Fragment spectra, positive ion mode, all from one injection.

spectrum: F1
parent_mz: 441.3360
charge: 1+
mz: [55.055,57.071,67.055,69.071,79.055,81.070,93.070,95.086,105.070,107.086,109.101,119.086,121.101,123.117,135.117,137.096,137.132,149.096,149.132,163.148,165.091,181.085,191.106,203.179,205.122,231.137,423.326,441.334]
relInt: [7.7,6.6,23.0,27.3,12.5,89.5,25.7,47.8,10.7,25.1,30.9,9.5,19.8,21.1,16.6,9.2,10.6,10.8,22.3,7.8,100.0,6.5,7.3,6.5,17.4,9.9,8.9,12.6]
annotation: ["C4H7+","C4H9+","C5H7+","C5H9+","C6H7+","C6H9+","C7H9+","C7H11+","C8H9+","C8H11+","C8H13+","C9H11+","C9H13+","C9H15+","C10H15+",null,null,null,"C11H17+",null,"C10H13O2+",null,"C12H15O2+",null,"C13H17O2+","C15H19O2+","C29H43O2+ loss of H2O","precursor"]
Result: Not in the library, but it fragments like ergocalciferol (C=C1CCC(O)CC1=CC=C1CCCC2(C)C1CCC2C(C)C=CC(C)C(C)C) offset by +43.9898 = +CO2. 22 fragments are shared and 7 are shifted. Likely C29H44O3, observed as [M+H]+. The link is tentative. Energy setting: 27.5.

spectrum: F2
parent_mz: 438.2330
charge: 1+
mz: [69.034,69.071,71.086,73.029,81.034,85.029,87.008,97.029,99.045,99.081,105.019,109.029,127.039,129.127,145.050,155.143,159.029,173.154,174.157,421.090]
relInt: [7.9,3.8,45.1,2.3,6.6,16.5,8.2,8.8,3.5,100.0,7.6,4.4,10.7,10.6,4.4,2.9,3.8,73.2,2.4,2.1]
annotation: ["C4H5O+",null,"C5H11+",null,"C5H5O+","C4H5O2+","C3H3O3+","C5H5O2+",null,"C6H11O+","C3H5O4+","C6H5O2+","C6H7O3+","C8H17O+","C6H9O4+",null,null,"C10H21O2+",null,null]
Result: Likely formula C19H32O10 ([M+NH4]+, ion C19H36NO10+). Energy setting: 27.5.

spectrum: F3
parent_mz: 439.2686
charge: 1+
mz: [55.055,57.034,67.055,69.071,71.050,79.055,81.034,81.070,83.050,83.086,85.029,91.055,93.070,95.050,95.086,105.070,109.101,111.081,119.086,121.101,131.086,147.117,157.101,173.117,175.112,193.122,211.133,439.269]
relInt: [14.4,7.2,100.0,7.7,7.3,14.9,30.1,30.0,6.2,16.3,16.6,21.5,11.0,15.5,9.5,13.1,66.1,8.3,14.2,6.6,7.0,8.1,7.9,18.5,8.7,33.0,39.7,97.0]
annotation: ["C4H7+","C3H5O+","C5H7+","C5H9+","C4H7O+","C6H7+","C5H5O+","C6H9+","C5H7O+","C6H11+","C4H5O2+","C7H7+","C7H9+","C6H7O+","C7H11+","C8H9+","C8H13+","C7H11O+","C9H11+","C9H13+","C10H11+","C11H15+","C12H13+","C9H17O3+","C12H15O+","C12H17O2+","C12H19O3+","precursor"]
Result: Likely formula C24H38O7 ([M+H]+, ion C24H39O7+). Energy setting: 27.5.

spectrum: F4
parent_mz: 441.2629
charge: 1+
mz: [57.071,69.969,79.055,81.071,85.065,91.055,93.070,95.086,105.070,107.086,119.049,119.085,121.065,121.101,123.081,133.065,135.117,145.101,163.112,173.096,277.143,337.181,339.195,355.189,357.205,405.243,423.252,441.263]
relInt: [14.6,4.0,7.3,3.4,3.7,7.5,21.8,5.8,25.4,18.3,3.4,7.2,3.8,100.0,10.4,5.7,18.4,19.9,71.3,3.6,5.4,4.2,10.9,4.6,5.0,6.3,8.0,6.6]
annotation: ["C4H9+",null,"C6H7+",null,null,"C7H7+","C7H9+","C7H11+","C8H9+","C8H11+",null,"C9H11+",null,"C9H13+","C8H11O+","C9H9O+","C10H15+","C11H13+","C11H15O+",null,null,"C22H25O3+","C22H27O3+","C22H27O4+ loss of C5H10O","C22H29O4+ loss of C5H8O","C27H33O3+ loss of 2 H2O","C27H35O4+ loss of H2O","precursor"]
Result: The ion is C27H37O5+. Energy setting: 27.5.

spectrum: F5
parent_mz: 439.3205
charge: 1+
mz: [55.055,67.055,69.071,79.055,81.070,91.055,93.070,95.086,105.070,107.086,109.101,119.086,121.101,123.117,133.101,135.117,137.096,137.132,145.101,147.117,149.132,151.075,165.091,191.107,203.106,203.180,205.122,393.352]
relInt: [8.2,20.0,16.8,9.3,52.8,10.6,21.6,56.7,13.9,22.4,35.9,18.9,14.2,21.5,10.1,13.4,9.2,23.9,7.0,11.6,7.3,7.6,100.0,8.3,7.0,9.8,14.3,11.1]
annotation: ["C4H7+","C5H7+","C5H9+","C6H7+","C6H9+","C7H7+","C7H9+","C7H11+","C8H9+","C8H11+","C8H13+","C9H11+","C9H13+","C9H15+","C10H13+","C10H15+","C9H13O+","C10H17+","C11H13+","C11H15+","C11H17+","C9H11O2+","C10H13O2+","C12H15O2+","C13H15O2+","C15H23+","C13H17O2+",null]
Result: The ion is C29H43O3+. Likely class: Prenol lipids. Energy setting: 27.5.
Chance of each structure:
CC(=CCCC(C)=CCCC1(C)CCc2c(C)c(O)c(C)c(C)c2O1)CCC=C(CO)CO as [M+H-H2O]+ 0.15
CC(=CCCC(C)=CCCC1(C)CCc2c(C)c(O)c(C)c(C)c2O1)CCC=C1COC1 as [M+H]+ 0.04
CC(=CCCC(C)=CCCC(C)(O)CCc1c(C)c(O)c(C)c(C)c1O)CCC=C1COC1 as [M+H-H2O]+ 0.04
not listed 0.77

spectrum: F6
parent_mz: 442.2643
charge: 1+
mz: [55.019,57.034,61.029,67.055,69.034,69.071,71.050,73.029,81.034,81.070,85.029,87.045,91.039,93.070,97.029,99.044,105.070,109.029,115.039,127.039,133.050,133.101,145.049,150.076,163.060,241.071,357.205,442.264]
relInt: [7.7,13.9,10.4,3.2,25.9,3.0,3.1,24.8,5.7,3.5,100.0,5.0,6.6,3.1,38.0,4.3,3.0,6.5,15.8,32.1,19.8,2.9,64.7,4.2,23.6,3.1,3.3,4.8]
annotation: ["C3H3O+","C3H5O+","C2H5O2+",null,"C4H5O+",null,"C4H7O+","C3H5O2+","C5H5O+",null,"C4H5O2+","C4H7O2+","C3H7O3+",null,"C5H5O2+","C5H7O2+",null,"C6H5O2+","C5H7O3+","C6H7O3+","C5H9O4+",null,"C6H9O4+","C5H12NO4+","C6H11O5+","C11H13O6+",null,"precursor"]
Result: C19H36O10, seen as [M+NH4]+. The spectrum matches 2-octoxy-6-[[(2S,3R,4S,5R)-3,4,5-trihydroxyoxan-2-yl]oxymethyl]oxane-3,4,5-triol, CCCCCCCCOC1OC(COC2OCC(O)C(O)C2O)C(O)C(O)C1O (MSI level 2). Isomers are not excluded. Compound class: Lipids and lipid-like molecules / Fatty Acyls. Energy setting: 27.5.

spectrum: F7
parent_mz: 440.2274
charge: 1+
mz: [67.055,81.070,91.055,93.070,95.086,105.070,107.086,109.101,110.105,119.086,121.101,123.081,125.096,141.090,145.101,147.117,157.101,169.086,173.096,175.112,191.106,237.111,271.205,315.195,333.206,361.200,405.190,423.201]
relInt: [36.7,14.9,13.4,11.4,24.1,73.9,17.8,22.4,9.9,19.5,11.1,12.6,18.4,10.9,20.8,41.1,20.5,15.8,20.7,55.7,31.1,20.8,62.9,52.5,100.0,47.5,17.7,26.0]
annotation: ["C5H7+","C6H9+","C7H7+","C7H9+","C7H11+","C8H9+","C8H11+","C8H13+",null,"C9H11+","C9H13+","C8H11O+","C8H13O+","C8H13O2+","C11H13+","C11H15+","C12H13+","C9H13O3+","C12H13O+","C12H15O+","C12H15O2+","C13H17O4+","C19H27O+","C20H27O3+","C20H29O4+","C21H29O5+ loss of CH5NO3","C22H29O7+ loss of H2O + NH3","C22H31O8+ loss of NH3"]
Result: Likely formula C22H30O8 ([M+NH4]+, ion C22H34NO8+). Energy setting: 27.5.

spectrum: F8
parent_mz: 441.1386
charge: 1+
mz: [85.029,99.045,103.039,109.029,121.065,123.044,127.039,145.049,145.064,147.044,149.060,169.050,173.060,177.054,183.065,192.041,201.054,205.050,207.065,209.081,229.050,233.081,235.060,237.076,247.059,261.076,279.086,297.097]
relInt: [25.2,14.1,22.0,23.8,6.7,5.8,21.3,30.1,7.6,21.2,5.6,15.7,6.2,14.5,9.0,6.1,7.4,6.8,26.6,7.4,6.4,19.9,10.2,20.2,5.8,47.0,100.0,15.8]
annotation: ["C4H5O2+","C5H7O2+","C4H7O3+","C6H5O2+","C8H9O+","C7H7O2+","C6H7O3+","C6H9O4+","C10H9O+","C9H7O2+","C9H9O2+","C8H9O4+","C11H9O2+","C10H9O3+","C9H11O4+",null,"C12H9O3+","C11H9O4+","C11H11O4+","C11H13O4+","C13H9O4+","C13H13O4+","C12H11O5+","C12H13O5+","C13H11O5+","C14H13O5+","C14H15O6+","C14H17O7+"]
Result: The ion is C20H25O11+. Energy setting: 27.5.

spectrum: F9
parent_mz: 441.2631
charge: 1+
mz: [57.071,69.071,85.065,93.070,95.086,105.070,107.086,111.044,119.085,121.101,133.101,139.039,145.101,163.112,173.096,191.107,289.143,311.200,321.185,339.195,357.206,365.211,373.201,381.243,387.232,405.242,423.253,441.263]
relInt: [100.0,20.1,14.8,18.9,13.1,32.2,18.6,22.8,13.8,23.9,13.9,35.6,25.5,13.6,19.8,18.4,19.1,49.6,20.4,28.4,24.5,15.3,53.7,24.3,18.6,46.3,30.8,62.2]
annotation: ["C4H9+","C5H9+","C5H9O+","C7H9+","C7H11+","C8H9+","C8H11+","C6H7O2+","C9H11+","C9H13+","C10H13+","C7H7O3+","C11H13+","C11H15O+","C12H13O+","C12H15O2+","C17H21O4+","C21H27O2+","C22H25O2+","C22H27O3+","C22H29O4+ loss of C5H8O","C24H29O3+ loss of C3H8O2","C22H29O5+ loss of C5H8","C25H33O3+ loss of C2H4O2","C27H31O2+ loss of 3 H2O","C27H33O3+ loss of 2 H2O","C27H35O4+ loss of H2O","precursor"]
Result: The ion is C27H37O5+. Energy setting: 27.5.

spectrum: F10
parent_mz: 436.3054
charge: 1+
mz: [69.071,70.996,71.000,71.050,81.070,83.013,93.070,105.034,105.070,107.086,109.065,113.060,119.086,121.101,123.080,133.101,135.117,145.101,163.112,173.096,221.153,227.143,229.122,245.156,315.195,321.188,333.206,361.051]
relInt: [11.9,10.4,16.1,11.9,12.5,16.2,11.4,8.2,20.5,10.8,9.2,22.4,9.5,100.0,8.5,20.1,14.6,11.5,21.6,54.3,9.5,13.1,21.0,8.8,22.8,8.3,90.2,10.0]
annotation: ["C5H9+",null,null,"C4H7O+","C6H9+","C4H3O2+","C7H9+","C7H5O+","C8H9+","C8H11+","C7H9O+","C6H9O2+","C9H11+","C9H13+","C8H11O+","C10H13+","C10H15+","C11H13+","C11H15O+","C12H13O+",null,"C16H19O+","C15H17O2+",null,null,null,"C20H29O4+",null]
Result: The ion is C25H42NO5+. Energy setting: 27.5.

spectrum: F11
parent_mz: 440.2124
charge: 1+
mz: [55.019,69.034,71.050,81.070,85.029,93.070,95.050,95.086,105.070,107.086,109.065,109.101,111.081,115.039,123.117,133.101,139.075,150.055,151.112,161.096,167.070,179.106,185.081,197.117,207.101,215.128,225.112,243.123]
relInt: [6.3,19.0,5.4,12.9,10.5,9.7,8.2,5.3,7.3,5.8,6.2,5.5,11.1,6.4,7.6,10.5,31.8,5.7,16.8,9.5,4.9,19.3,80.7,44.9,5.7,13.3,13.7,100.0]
annotation: ["C3H3O+","C4H5O+","C4H7O+","C6H9+","C4H5O2+","C7H9+","C6H7O+","C7H11+","C8H9+","C8H11+","C7H9O+","C8H13+","C7H11O+","C5H7O3+","C9H15+","C10H13+","C8H11O2+","C8H8NO2+","C10H15O+","C11H13O+","C9H11O3+","C11H15O2+","C9H13O4+","C11H17O3+","C12H15O3+","C11H19O4+","C12H17O4+","C12H19O5+"]
Result: Likely formula C18H30O11 ([M+NH4]+, ion C18H34NO11+). Energy setting: 27.5.

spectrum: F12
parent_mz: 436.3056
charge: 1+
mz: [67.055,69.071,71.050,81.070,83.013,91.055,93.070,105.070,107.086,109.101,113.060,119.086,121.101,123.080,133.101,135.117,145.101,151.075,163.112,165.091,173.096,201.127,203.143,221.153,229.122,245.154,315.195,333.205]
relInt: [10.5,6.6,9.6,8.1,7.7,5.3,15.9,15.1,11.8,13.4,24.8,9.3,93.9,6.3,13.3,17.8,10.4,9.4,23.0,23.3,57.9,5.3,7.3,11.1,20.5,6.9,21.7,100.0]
annotation: ["C5H7+","C5H9+","C4H7O+","C6H9+","C4H3O2+","C7H7+","C7H9+","C8H9+","C8H11+","C8H13+","C6H9O2+","C9H11+","C9H13+","C8H11O+","C10H13+","C10H15+","C11H13+","C9H11O2+","C11H15O+","C10H13O2+","C12H13O+","C14H17O+","C14H19O+","C14H21O2+","C15H17O2+","C16H21O2+",null,"C20H29O4+"]
Result: The ion is C25H42NO5+. Energy setting: 27.5.

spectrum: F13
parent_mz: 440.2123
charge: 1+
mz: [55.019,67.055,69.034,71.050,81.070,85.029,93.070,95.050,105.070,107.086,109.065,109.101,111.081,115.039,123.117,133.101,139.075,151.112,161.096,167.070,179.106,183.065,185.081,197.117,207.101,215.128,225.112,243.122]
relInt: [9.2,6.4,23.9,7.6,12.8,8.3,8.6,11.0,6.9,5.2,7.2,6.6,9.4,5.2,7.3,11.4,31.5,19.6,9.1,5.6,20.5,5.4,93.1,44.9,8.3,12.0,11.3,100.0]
annotation: ["C3H3O+","C5H7+","C4H5O+","C4H7O+","C6H9+","C4H5O2+","C7H9+","C6H7O+","C8H9+","C8H11+","C7H9O+","C8H13+","C7H11O+","C5H7O3+","C9H15+","C10H13+","C8H11O2+","C10H15O+","C11H13O+","C9H11O3+","C11H15O2+","C9H11O4+","C9H13O4+","C11H17O3+","C12H15O3+","C11H19O4+","C12H17O4+","C12H19O5+"]
Result: Likely formula C18H30O11 ([M+NH4]+, ion C18H34NO11+). Energy setting: 27.5.

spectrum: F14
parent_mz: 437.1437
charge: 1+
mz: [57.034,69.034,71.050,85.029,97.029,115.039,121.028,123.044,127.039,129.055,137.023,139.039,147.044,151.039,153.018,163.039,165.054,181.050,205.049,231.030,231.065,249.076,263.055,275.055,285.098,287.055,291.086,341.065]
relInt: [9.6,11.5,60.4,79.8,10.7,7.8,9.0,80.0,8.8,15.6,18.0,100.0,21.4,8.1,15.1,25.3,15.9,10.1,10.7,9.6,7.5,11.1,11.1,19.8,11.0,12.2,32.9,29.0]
annotation: ["C3H5O+","C4H5O+","C4H7O+","C4H5O2+","C5H5O2+","C5H7O3+","C7H5O2+","C7H7O2+","C6H7O3+","C6H9O3+","C7H5O3+","C7H7O3+","C9H7O2+","C8H7O3+","C7H5O4+","C9H7O3+","C9H9O3+","C9H9O4+","C11H9O4+","C12H7O5+","C13H11O4+","C13H13O5+","C13H11O6+","C14H11O6+","C13H17O7+","C15H11O6+","C15H15O6+","C18H13O7+ loss of C3H12O3"]
Result: Likely formula C21H24O10 ([M+H]+, ion C21H25O10+). Likely class: Flavonoids. Energy setting: 27.5.
Chance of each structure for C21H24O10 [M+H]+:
epicatechin-3-O-rhamnoside, CC1OC(OC2Cc3c(O)cc(O)cc3OC2c2ccc(O)c(O)c2)C(O)C(O)C1O 0.48
Catechin 7-O-rhamnopyranoside, CC1OC(Oc2cc(O)c3c(c2)OC(c2ccc(O)c(O)c2)C(O)C3)C(O)C(O)C1O 0.04
not listed 0.48

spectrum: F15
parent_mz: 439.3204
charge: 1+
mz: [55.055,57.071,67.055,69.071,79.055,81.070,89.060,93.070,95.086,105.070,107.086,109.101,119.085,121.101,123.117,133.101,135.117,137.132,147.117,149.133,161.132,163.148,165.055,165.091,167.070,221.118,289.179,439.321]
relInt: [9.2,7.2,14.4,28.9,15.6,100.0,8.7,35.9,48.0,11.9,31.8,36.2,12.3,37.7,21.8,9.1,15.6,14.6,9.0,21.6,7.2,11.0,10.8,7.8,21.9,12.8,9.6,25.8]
annotation: ["C4H7+","C4H9+","C5H7+","C5H9+","C6H7+","C6H9+",null,"C7H9+","C7H11+","C8H9+","C8H11+","C8H13+","C9H11+","C9H13+","C9H15+","C10H13+","C10H15+","C10H17+","C11H15+","C11H17+","C12H17+","C12H19+","C9H9O3+","C10H13O2+","C9H11O3+","C13H17O3+","C18H25O3+","precursor"]
Result: The ion is C29H43O3+. Likely class: Prenol lipids. Energy setting: 27.5.

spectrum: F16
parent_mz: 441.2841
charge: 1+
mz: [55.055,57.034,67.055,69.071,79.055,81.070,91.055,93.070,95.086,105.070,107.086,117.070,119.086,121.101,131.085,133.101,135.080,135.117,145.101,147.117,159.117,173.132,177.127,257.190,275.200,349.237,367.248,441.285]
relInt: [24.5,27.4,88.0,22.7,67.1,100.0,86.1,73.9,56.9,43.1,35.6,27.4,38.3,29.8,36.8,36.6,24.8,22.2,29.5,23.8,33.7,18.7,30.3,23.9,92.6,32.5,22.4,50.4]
annotation: ["C4H7+","C3H5O+","C5H7+","C5H9+","C6H7+","C6H9+","C7H7+","C7H9+","C7H11+","C8H9+","C8H11+","C9H9+","C9H11+","C9H13+","C10H11+","C10H13+","C9H11O+","C10H15+","C11H13+","C11H15+","C12H15+","C13H17+","C12H17O+",null,"C18H27O2+","C21H33O4+ loss of C3H8O3","C21H35O5+ loss of C3H6O2","precursor"]
Result: The ion is C24H41O7+. Energy setting: 27.5.

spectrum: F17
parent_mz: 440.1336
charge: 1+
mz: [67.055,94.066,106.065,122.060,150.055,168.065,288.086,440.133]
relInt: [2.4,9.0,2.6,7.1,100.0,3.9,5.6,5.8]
annotation: [null,null,null,null,"C8H8NO2+",null,"C15H14NO5+","precursor"]
Result: Formula only (level 4): ion C23H22NO8+; adduct uncertain. Energy setting: 27.5.

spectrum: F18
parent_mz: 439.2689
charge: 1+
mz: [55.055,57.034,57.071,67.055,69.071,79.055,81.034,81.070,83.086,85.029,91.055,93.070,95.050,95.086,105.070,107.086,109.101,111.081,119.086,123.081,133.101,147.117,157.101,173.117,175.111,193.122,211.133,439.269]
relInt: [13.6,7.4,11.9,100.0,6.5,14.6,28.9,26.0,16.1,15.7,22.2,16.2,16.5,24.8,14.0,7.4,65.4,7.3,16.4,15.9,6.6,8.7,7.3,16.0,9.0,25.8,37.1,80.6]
annotation: ["C4H7+","C3H5O+","C4H9+","C5H7+","C5H9+","C6H7+","C5H5O+","C6H9+","C6H11+","C4H5O2+","C7H7+","C7H9+","C6H7O+","C7H11+","C8H9+","C8H11+","C8H13+","C7H11O+","C9H11+","C8H11O+","C10H13+","C11H15+","C12H13+","C9H17O3+","C12H15O+","C12H17O2+","C12H19O3+","precursor"]
Result: Likely formula C24H38O7 ([M+H]+, ion C24H39O7+). Energy setting: 27.5.

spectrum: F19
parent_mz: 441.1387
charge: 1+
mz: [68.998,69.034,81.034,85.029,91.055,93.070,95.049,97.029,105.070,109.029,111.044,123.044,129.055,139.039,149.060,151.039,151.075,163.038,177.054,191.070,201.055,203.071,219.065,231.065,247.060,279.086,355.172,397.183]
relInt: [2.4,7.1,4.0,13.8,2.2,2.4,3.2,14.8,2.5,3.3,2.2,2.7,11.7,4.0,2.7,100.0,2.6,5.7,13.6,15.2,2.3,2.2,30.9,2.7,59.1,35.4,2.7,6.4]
annotation: [null,"C4H5O+","C5H5O+","C4H5O2+",null,null,null,"C5H5O2+",null,null,null,null,"C6H9O3+","C7H7O3+",null,"C8H7O3+",null,"C9H7O3+","C10H9O3+","C11H11O3+",null,null,"C12H11O4+",null,"C13H11O5+","C14H15O6+",null,null]
Result: Likely formula C20H24O11 ([M+H]+, ion C20H25O11+). Energy setting: 27.5.

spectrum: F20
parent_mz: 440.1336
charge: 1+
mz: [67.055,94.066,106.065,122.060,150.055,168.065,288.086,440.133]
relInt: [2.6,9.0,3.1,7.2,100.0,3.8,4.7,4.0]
annotation: [null,null,null,null,"C8H8NO2+",null,"C15H14NO5+","precursor"]
Result: Formula only (level 4): ion C23H22NO8+; adduct uncertain. Energy setting: 27.5.

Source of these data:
Organism listed for the study: Hypericum longistylum
Acquired on: Q Exactive
Study: Reference metabolome of Hypericum longistylum, several tissues, redundant spectra removed
